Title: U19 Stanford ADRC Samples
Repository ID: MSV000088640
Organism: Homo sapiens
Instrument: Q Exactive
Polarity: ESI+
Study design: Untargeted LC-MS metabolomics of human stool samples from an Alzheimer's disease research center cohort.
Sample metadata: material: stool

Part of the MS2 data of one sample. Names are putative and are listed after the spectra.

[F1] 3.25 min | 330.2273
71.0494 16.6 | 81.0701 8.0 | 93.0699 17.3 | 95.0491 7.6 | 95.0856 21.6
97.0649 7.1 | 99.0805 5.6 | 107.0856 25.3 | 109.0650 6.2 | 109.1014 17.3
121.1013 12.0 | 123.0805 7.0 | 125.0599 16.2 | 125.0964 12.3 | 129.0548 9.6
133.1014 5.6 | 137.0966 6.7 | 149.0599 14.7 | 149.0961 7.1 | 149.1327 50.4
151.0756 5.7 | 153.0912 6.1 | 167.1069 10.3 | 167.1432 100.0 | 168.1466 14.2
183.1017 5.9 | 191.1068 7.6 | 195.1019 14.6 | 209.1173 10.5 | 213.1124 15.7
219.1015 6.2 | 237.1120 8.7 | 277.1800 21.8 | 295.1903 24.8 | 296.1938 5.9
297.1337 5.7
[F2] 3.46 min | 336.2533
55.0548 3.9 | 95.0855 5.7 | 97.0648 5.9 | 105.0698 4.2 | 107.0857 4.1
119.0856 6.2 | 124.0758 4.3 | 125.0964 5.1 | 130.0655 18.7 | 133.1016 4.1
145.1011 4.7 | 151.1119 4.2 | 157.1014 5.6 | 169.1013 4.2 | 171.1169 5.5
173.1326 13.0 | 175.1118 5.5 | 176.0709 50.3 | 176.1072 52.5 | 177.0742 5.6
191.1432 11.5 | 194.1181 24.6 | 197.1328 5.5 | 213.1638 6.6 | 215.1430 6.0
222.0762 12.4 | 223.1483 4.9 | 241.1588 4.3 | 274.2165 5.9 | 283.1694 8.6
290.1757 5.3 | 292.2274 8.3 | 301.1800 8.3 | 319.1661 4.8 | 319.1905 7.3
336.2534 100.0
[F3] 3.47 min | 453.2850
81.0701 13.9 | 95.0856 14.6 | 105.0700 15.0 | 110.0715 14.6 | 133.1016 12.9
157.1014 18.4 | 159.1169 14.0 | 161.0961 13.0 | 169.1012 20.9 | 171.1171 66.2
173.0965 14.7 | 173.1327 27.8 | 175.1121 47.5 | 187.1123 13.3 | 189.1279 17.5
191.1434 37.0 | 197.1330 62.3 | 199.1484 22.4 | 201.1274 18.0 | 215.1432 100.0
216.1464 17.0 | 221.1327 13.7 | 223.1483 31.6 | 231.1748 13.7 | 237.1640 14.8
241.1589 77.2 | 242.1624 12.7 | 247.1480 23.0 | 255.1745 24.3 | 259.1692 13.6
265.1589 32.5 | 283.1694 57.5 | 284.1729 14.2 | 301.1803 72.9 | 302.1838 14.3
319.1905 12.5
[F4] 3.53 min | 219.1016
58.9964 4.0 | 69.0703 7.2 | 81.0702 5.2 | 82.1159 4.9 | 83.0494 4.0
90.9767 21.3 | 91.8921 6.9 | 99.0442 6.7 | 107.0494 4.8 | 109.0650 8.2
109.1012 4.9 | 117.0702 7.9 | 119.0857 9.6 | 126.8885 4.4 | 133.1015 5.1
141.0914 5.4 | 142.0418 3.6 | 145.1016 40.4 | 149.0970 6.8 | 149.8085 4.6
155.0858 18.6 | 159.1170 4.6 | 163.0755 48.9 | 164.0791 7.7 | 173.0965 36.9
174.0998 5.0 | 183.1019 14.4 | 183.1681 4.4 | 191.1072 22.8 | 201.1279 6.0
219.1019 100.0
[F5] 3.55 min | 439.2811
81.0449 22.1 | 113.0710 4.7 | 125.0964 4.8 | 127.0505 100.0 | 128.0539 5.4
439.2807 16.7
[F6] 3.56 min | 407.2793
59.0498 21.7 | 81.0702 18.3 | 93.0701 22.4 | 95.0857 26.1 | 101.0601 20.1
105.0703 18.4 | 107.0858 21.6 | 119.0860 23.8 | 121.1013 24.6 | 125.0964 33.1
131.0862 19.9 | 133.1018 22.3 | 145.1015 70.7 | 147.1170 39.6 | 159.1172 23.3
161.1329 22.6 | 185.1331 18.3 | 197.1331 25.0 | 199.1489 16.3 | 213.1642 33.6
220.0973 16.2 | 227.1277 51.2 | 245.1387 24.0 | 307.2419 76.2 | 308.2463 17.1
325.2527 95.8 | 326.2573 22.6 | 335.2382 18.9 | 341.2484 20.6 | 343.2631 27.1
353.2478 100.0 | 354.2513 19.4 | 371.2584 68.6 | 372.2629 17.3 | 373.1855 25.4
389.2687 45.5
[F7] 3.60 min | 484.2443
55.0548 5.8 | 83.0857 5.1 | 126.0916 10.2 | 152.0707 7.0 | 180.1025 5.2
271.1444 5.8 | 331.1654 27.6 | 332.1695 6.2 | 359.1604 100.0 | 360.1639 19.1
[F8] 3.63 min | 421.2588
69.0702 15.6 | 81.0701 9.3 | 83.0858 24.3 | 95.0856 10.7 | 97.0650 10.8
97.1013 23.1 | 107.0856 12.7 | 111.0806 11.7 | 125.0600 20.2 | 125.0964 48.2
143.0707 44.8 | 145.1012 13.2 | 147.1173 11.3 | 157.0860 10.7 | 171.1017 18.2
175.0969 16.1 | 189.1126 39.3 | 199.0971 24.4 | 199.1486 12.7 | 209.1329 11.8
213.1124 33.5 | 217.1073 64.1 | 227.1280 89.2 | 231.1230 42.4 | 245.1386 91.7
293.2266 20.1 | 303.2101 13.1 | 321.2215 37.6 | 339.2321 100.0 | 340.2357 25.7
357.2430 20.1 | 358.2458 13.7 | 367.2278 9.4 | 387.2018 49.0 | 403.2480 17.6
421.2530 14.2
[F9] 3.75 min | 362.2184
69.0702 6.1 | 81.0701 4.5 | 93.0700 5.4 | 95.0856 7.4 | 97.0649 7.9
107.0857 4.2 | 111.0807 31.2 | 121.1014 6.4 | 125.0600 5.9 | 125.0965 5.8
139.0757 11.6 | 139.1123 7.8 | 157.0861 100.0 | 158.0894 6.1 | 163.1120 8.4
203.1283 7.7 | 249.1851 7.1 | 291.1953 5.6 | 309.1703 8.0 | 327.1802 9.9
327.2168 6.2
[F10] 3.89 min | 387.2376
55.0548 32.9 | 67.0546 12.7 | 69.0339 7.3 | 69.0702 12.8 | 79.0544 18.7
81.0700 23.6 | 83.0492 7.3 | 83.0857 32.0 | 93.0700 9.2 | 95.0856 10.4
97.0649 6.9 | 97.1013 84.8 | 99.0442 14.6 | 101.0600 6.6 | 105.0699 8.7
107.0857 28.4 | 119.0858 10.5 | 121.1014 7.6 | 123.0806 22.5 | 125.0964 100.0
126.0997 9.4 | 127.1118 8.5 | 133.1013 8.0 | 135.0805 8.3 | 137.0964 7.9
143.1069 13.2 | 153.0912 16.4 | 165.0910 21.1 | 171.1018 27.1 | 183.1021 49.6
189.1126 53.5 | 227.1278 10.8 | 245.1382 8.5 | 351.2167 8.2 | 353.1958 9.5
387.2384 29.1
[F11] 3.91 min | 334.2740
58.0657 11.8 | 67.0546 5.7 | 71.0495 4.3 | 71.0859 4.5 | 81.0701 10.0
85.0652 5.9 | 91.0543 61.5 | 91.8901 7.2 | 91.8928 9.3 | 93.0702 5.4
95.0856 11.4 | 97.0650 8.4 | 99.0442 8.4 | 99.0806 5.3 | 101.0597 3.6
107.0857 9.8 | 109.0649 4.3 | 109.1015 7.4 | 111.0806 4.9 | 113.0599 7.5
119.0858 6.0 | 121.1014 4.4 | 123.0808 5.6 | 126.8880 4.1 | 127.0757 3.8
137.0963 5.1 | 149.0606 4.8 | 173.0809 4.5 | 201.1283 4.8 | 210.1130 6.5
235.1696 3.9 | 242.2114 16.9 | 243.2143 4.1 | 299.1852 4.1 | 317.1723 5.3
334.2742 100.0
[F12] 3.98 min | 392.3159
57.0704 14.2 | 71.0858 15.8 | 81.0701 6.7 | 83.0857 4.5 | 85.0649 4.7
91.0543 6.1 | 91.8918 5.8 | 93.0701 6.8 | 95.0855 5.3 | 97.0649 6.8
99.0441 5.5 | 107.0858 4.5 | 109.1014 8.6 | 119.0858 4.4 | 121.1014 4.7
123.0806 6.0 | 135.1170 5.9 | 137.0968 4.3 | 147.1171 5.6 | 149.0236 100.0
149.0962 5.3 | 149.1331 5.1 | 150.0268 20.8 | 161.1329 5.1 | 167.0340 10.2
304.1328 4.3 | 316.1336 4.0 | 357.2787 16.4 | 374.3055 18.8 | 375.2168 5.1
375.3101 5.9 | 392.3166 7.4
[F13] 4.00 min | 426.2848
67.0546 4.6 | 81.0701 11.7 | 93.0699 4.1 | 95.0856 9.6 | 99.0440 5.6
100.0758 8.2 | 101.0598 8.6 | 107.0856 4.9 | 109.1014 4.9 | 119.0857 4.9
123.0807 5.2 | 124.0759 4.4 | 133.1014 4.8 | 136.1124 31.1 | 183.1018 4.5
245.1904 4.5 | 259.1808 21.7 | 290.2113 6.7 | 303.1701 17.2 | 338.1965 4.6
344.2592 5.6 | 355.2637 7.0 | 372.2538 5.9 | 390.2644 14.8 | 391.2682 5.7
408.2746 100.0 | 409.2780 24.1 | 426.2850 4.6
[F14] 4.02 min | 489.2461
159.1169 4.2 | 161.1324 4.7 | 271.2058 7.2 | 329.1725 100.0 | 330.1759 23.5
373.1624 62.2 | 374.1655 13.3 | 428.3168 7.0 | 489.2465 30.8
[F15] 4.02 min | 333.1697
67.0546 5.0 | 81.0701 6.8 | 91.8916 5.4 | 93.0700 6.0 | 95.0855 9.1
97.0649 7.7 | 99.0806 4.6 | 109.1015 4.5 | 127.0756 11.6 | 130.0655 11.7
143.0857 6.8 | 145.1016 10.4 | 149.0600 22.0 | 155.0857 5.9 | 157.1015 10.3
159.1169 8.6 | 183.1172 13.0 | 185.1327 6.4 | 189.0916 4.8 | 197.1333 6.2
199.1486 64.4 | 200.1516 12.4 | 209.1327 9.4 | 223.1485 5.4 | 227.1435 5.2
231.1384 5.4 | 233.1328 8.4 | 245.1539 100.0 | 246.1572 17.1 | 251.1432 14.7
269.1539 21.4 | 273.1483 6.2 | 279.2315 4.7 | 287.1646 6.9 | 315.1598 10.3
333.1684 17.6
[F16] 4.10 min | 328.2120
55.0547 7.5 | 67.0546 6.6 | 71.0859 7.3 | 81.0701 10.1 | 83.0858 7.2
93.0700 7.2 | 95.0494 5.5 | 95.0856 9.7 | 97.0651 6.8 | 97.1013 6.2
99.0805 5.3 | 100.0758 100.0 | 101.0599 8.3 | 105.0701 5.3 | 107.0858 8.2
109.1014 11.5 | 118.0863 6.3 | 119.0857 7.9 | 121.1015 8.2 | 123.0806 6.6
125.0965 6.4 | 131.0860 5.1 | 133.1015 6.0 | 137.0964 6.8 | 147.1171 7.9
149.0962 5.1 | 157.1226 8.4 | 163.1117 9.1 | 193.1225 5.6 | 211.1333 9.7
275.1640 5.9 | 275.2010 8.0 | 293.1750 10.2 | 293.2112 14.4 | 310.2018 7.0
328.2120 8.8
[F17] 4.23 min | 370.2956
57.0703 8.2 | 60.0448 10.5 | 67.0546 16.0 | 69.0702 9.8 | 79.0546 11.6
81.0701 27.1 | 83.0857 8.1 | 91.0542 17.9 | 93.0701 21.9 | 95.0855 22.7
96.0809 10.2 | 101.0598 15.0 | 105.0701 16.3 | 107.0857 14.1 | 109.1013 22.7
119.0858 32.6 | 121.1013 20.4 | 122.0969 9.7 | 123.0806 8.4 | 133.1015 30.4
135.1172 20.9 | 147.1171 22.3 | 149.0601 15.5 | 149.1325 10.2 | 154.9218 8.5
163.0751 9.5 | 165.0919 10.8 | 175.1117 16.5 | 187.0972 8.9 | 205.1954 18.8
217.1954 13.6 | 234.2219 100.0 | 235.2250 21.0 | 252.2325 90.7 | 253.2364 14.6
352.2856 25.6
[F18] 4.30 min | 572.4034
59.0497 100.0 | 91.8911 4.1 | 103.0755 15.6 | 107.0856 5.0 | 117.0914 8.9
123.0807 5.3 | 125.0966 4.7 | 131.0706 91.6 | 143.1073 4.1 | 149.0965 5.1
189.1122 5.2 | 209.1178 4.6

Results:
F1 (330.2273): Likely formula C17H28O5 ([M+NH4]+, ion C17H32NO5+).
Annotated peaks: 295.1903: C17H27O4+; 277.1800: C17H25O3+; 213.1124: C11H17O4+; 183.1017: C10H15O3+; 167.1432: C11H19O+; 167.1069: C10H15O2+; 153.0912: C9H13O2+; 151.0756: C9H11O2+; 149.1327: C11H17+; 149.0961: C10H13O+; 149.0599: C9H9O2+; 137.0966: C9H13O+; 133.1014: C10H13+; 129.0548: C6H9O3+; 125.0964: C8H13O+; 125.0599: C7H9O2+; 123.0805: C8H11O+; 121.1013: C9H13+; 109.1014: C8H13+; 109.0650: C7H9O+; 107.0856: C8H11+; 99.0805: C6H11O+; 97.0649: C6H9O+; 95.0856: C7H11+; 95.0491: C6H7O+; 93.0699: C7H9+; 81.0701: C6H9+; 71.0494: C4H7O+
F2 (336.2533): Composition C20H34NO3+; not identified further.
Annotated peaks: 336.2534: C20H34NO3+ precursor; 292.2274: C18H30NO2+; 274.2165: C18H28NO+; 241.1588: C17H21O+; 223.1483: C17H19+; 194.1181: C11H16NO2+; 191.1432: C13H19O+; 176.1072: C11H14NO+; 176.0709: C10H10NO2+; 175.1118: C12H15O+; 173.1326: C13H17+; 171.1169: C13H15+; 169.1013: C13H13+; 157.1014: C12H13+; 151.1119: C10H15O+; 145.1011: C11H13+; 133.1016: C10H13+; 130.0655: C9H8N+; 125.0964: C8H13O+; 124.0758: C7H10NO+; 119.0856: C9H11+; 107.0857: C8H11+; 105.0698: C8H9+; 97.0648: C6H9O+; 95.0855: C7H11+; 55.0548: C4H7+
F3 (453.2850): Likely formula C25H40O7 ([M+H]+, ion C25H41O7+).
Possible structures for C25H40O7 [M+H]+ (probability): CCC(C)(C)C(=O)OC1CC(C)C(O)C2=CC(O)C(C)C(CCC3CC(O)CC(=O)O3)C21 (0.09); CCC(C)(C)C(=O)OC1CC(CO)C=C2C=CC(C)C(CCC(O)CC(O)CC(=O)O)C21 (0.07); none of these (0.84)
Annotated peaks: 319.1905: C19H27O4+; 259.1692: C17H23O2+; 247.1480: C19H19+; 241.1589: C17H21O+; 237.1640: C18H21+; 231.1748: C16H23O+; 223.1483: C17H19+; 221.1327: C17H17+; 215.1432: C15H19O+; 201.1274: C14H17O+; 199.1484: C15H19+; 197.1330: C15H17+; 191.1434: C13H19O+; 189.1279: C13H17O+; 187.1123: C13H15O+; 175.1121: C12H15O+; 173.1327: C13H17+; 173.0965: C12H13O+; 171.1171: C13H15+; 169.1012: C13H13+; 161.0961: C11H13O+; 159.1169: C12H15+; 157.1014: C12H13+; 133.1016: C10H13+; 105.0700: C8H9+; 95.0856: C7H11+; 81.0701: C6H9+
F4 (219.1016): Composition C13H15O3+; not identified further.
Annotated peaks: 219.1019: C13H15O3+ precursor; 191.1072: C12H15O2+; 173.0965: C12H13O+; 163.0755: C10H11O2+; 155.0858: C12H11+; 149.0970: C10H13O+; 145.1016: C11H13+; 133.1015: C10H13+; 119.0857: C9H11+; 117.0702: C9H9+; 109.0650: C7H9O+; 107.0494: C7H7O+; 99.0442: C5H7O2+; 83.0494: C5H7O+; 81.0702: C6H9+; 69.0703: C5H9+
F5 (439.2811): The ion is best explained as C23H39N2O6+.
Annotated peaks: 439.2807: C23H39N2O6+ precursor; 127.0505: C5H7N2O2+; 125.0964: C8H13O+; 113.0710: C5H9N2O+; 81.0449: C4H5N2+
F6 (407.2793): Likely formula C24H38O5 ([M+H]+, ion C24H39O5+).
Annotated peaks: 389.2687: C24H37O4+; 371.2584: C24H35O3+; 353.2478: C24H33O2+; 343.2631: C23H35O2+; 341.2484: C23H33O2+; 335.2382: C24H31O+; 325.2527: C23H33O+; 307.2419: C23H31+; 245.1387: C12H21O5+; 227.1277: C12H19O4+; 213.1642: C16H21+; 199.1489: C15H19+; 197.1331: C15H17+; 185.1331: C14H17+; 161.1329: C12H17+; 159.1172: C12H15+; 147.1170: C11H15+; 145.1015: C11H13+; 133.1018: C10H13+; 131.0862: C10H11+; 125.0964: C8H13O+; 121.1013: C9H13+; 119.0860: C9H11+; 107.0858: C8H11+; 105.0703: C8H9+; 101.0601: C5H9O2+; 95.0857: C7H11+; 93.0701: C7H9+; 81.0702: C6H9+; 59.0498: C3H7O+
F7 (484.2443): Composition C26H34N3O6+; not identified further. Class: Tetrapyrroles and derivatives.
Annotated peaks: 359.1604: C19H23N2O5+; 331.1654: C18H23N2O4+; 271.1444: C16H19N2O2+; 180.1025: C10H14NO2+; 152.0707: C8H10NO2+; 126.0916: C7H12NO+; 83.0857: C6H11+; 55.0548: C4H7+
F8 (421.2588): Composition C24H37O6+; not identified further. Class: Steroids and steroid derivatives.
Annotated peaks: 403.2480: C24H35O5+; 367.2278: C24H31O3+; 357.2430: C23H33O3+; 339.2321: C23H31O2+; 321.2215: C23H29O+; 303.2101: C23H27+; 293.2266: C22H29+; 245.1386: C12H21O5+; 231.1230: C11H19O5+; 227.1280: C12H19O4+; 217.1073: C10H17O5+; 213.1124: C11H17O4+; 209.1329: C16H17+; 199.1486: C15H19+; 199.0971: C10H15O4+; 189.1126: C9H17O4+; 175.0969: C8H15O4+; 171.1017: C9H15O3+; 157.0860: C8H13O3+; 147.1173: C11H15+; 145.1012: C11H13+; 143.0707: C7H11O3+; 125.0964: C8H13O+; 125.0600: C7H9O2+; 111.0806: C7H11O+; 107.0856: C8H11+; 97.1013: C7H13+; 97.0650: C6H9O+; 95.0856: C7H11+; 83.0858: C6H11+; 81.0701: C6H9+; 69.0702: C5H9+
F9 (362.2184): Likely formula C17H28O7 ([M+NH4]+, ion C17H32NO7+).
Possible structures for C17H28O7 [M+NH4]+ (probability): Monic acid A, CC(=CC(=O)O)CC1OCC(CC2OC2C(C)C(C)O)C(O)C1O (0.28); none of these (0.72)
Annotated peaks: 327.1802: C17H27O6+; 309.1703: C17H25O5+; 249.1851: C16H25O2+; 203.1283: C10H19O4+; 163.1120: C11H15O+; 157.0861: C8H13O3+; 139.1123: C9H15O+; 139.0757: C8H11O2+; 125.0965: C8H13O+; 125.0600: C7H9O2+; 121.1014: C9H13+; 111.0807: C7H11O+; 107.0857: C8H11+; 97.0649: C6H9O+; 95.0856: C7H11+; 93.0700: C7H9+; 81.0701: C6H9+; 69.0702: C5H9+
F10 (387.2376): Composition C20H35O7+; not identified further.
Annotated peaks: 387.2384: C20H35O7+ precursor; 353.1958: C19H29O6+; 351.2167: C20H31O5+; 245.1382: C12H21O5+; 227.1278: C12H19O4+; 189.1126: C9H17O4+; 183.1021: C10H15O3+; 171.1018: C9H15O3+; 165.0910: C10H13O2+; 153.0912: C9H13O2+; 143.1069: C8H15O2+; 137.0964: C9H13O+; 135.0805: C9H11O+; 133.1013: C10H13+; 127.1118: C8H15O+; 125.0964: C8H13O+; 123.0806: C8H11O+; 121.1014: C9H13+; 119.0858: C9H11+; 107.0857: C8H11+; 105.0699: C8H9+; 101.0600: C5H9O2+; 99.0442: C5H7O2+; 97.1013: C7H13+; 97.0649: C6H9O+; 95.0856: C7H11+; 93.0700: C7H9+; 83.0857: C6H11+; 83.0492: C5H7O+; 81.0700: C6H9+; 79.0544: C6H7+; 69.0702: C5H9+; 69.0339: C4H5O+; 67.0546: C5H7+; 55.0548: C4H7+
F11 (334.2740): Likely formula C21H36NO2 ([M]+, ion C21H36NO2+).
Possible structures for C21H36NO2 [M]+ (probability): C[N+](C)(CCCCCCCCCCCC(=O)O)Cc1ccccc1 (in silico) (0.23); none of these (0.77)
Annotated peaks: 334.2742: C21H36NO2+ precursor; 242.2114: C14H28NO2+; 235.1696: C15H23O2+; 149.0606: C9H9O2+; 137.0963: C9H13O+; 127.0757: C7H11O2+; 123.0808: C8H11O+; 121.1014: C9H13+; 119.0858: C9H11+; 113.0599: C6H9O2+; 111.0806: C7H11O+; 109.1015: C8H13+; 109.0649: C7H9O+; 107.0857: C8H11+; 101.0597: C5H9O2+; 99.0806: C6H11O+; 99.0442: C5H7O2+; 97.0650: C6H9O+; 95.0856: C7H11+; 93.0702: C7H9+; 91.0543: C7H7+; 85.0652: C5H9O+; 81.0701: C6H9+; 71.0859: C5H11+; 71.0495: C4H7O+; 67.0546: C5H7+; 58.0657: C3H8N+
F12 (392.3159): Composition C24H42NO3+; not identified further. Class: Steroids and steroid derivatives.
Annotated peaks: 392.3166: C24H42NO3+ precursor; 374.3055: C24H40NO2+; 357.2787: C24H37O2+; 161.1329: C12H17+; 149.1331: C11H17+; 149.0962: C10H13O+; 149.0236: C8H5O3+; 147.1171: C11H15+; 137.0968: C9H13O+; 135.1170: C10H15+; 123.0806: C8H11O+; 121.1014: C9H13+; 119.0858: C9H11+; 109.1014: C8H13+; 107.0858: C8H11+; 99.0441: C5H7O2+; 97.0649: C6H9O+; 95.0855: C7H11+; 93.0701: C7H9+; 91.0543: C7H7+; 85.0649: C5H9O+; 83.0857: C6H11+; 81.0701: C6H9+; 71.0858: C5H11+; 57.0704: C4H9+
F13 (426.2848): Likely formula C23H39NO6 ([M+H]+, ion C23H40NO6+).
Annotated peaks: 426.2850: C23H40NO6+ precursor; 408.2746: C23H38NO5+; 390.2644: C23H36NO4+; 372.2538: C23H34NO3+; 344.2592: C22H34NO2+; 338.1965: C18H28NO5+; 290.2113: C18H28NO2+; 245.1904: C17H25O+; 183.1018: C10H15O3+; 136.1124: C9H14N+; 133.1014: C10H13+; 124.0759: C7H10NO+; 123.0807: C8H11O+; 119.0857: C9H11+; 109.1014: C8H13+; 107.0856: C8H11+; 101.0598: C5H9O2+; 100.0758: C5H10NO+; 99.0440: C5H7O2+; 95.0856: C7H11+; 93.0699: C7H9+; 81.0701: C6H9+; 67.0546: C5H7+
F14 (489.2461): Likely formula C25H38O8 ([M+Na]+, ion C25H38NaO8+).
Possible structures for C25H38O8 [M+Na]+ (probability): CCC(C)(C)C(=O)OC1CC(C(=O)O)C=C2C=CC(C)C(CCC(O)CC(O)CC(=O)O)C21 (0.24); none of these (0.76)
Annotated peaks: 489.2465: C25H38NaO8+ precursor; 373.1624: C19H26NaO6+; 329.1725: C18H26NaO4+; 271.2058: C19H27O+; 161.1324: C12H17+; 159.1169: C12H15+
F15 (333.1697): Composition C19H25O5+; not identified further.
Annotated peaks: 333.1684: C19H25O5+ precursor; 315.1598: C19H23O4+; 287.1646: C18H23O3+; 273.1483: C17H21O3+; 269.1539: C18H21O2+; 251.1432: C18H19O+; 245.1539: C16H21O2+; 233.1328: C18H17+; 231.1384: C15H19O2+; 227.1435: C16H19O+; 223.1485: C17H19+; 209.1327: C16H17+; 199.1486: C15H19+; 197.1333: C15H17+; 189.0916: C12H13O2+; 185.1327: C14H17+; 183.1172: C14H15+; 159.1169: C12H15+; 157.1015: C12H13+; 155.0857: C12H11+; 149.0600: C9H9O2+; 145.1016: C11H13+; 143.0857: C11H11+; 127.0756: C7H11O2+; 109.1015: C8H13+; 99.0806: C6H11O+; 97.0649: C6H9O+; 95.0855: C7H11+; 93.0700: C7H9+; 81.0701: C6H9+; 67.0546: C5H7+
F16 (328.2120): Composition C17H30NO5+; not identified further.
Annotated peaks: 328.2120: C17H30NO5+ precursor; 310.2018: C17H28NO4+; 293.1750: C17H25O4+; 275.1640: C17H23O3+; 211.1333: C12H19O3+; 193.1225: C12H17O2+; 163.1117: C11H15O+; 157.1226: C9H17O2+; 149.0962: C10H13O+; 147.1171: C11H15+; 137.0964: C9H13O+; 133.1015: C10H13+; 131.0860: C10H11+; 125.0965: C8H13O+; 123.0806: C8H11O+; 121.1015: C9H13+; 119.0857: C9H11+; 118.0863: C5H12NO2+; 109.1014: C8H13+; 107.0858: C8H11+; 105.0701: C8H9+; 101.0599: C5H9O2+; 100.0758: C5H10NO+; 99.0805: C6H11O+; 97.1013: C7H13+; 97.0651: C6H9O+; 95.0856: C7H11+; 95.0494: C6H7O+; 93.0700: C7H9+; 83.0858: C6H11+; 81.0701: C6H9+; 71.0859: C5H11+; 67.0546: C5H7+; 55.0547: C4H7+
F17 (370.2956): Composition C21H40NO4+; not identified further.
Annotated peaks: 352.2856: C21H38NO3+; 252.2325: C16H30NO+; 234.2219: C16H28N+; 205.1954: C15H25+; 187.0972: C9H15O4+; 175.1117: C12H15O+; 165.0919: C10H13O2+; 163.0751: C10H11O2+; 149.1325: C11H17+; 149.0601: C9H9O2+; 147.1171: C11H15+; 135.1172: C10H15+; 133.1015: C10H13+; 123.0806: C8H11O+; 122.0969: C8H12N+; 121.1013: C9H13+; 119.0858: C9H11+; 109.1013: C8H13+; 107.0857: C8H11+; 105.0701: C8H9+; 101.0598: C5H9O2+; 96.0809: C6H10N+; 95.0855: C7H11+; 93.0701: C7H9+; 91.0542: C7H7+; 83.0857: C6H11+; 81.0701: C6H9+; 79.0546: C6H7+; 69.0702: C5H9+; 67.0546: C5H7+; 60.0448: C2H6NO+; 57.0703: C4H9+
F18 (572.4034): Likely formula C27H54O11 ([M+NH4]+, ion C27H58NO11+).
Possible structures for C27H54O11 [M+NH4]+ (probability): CC(O)COC(C)COC(C)COC(C)COC(C)COC(C)COC(C)COC(C)COC(C)C(=O)O (in silico) (0.10); CC(O)COC(C)COC(C)COC(C)C(=O)OC(C)COC(C)COC(C)COC(C)COC(C)CO (0.08); CC(O)COC(C)COC(C)COC(C)COC(C)COC(C)COC(C)COC(C)COCCC(=O)O (0.07); none of these (0.75)
Annotated peaks: 209.1178: C12H17O3+; 189.1122: C9H17O4+; 149.0965: C10H13O+; 143.1073: C8H15O2+; 131.0706: C6H11O3+; 125.0966: C8H13O+; 123.0807: C8H11O+; 117.0914: C6H13O2+; 107.0856: C8H11+; 103.0755: C5H11O2+; 59.0497: C3H7O+
